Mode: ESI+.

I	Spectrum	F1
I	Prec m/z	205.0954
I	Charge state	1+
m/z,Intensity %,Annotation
76.0712,5,
99.0399,4,
106.0269,4,
118.0624,10,
144.0838,7,
159.0930,10,C10H11N2+
160.0997,4,
169.0838,5,
186.0171,8,
187.1130,5,
188.0697,100,C11H10NO2+
189.0533,5,
189.0766,17,
193.0978,6,
196.9179,4,
197.0167,5,
205.0924,6,
Annotation: C11H13N2O2+; most likely C11H12N2O2 as [M+H]+. No structure assigned. tR 75 s.
Ranked candidates for C11H12N2O2 [M+H]+: Tryptophan, NC(Cc1c[nH]c2ccccc12)C(=O)O, p=39%; 2-(1H-indol-3-ylmethylamino)acetic acid, O=C(O)CNCc1c[nH]c2ccccc12, p=20%; not listed, p=41%

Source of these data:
Source: Homo sapiens
Acquired on: maXis
Study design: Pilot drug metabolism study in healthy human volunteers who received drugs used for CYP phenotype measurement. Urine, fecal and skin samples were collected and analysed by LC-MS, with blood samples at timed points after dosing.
Sample metadata: material: skin; clinical group: healthy
Title: DrugMetabolism
Accession: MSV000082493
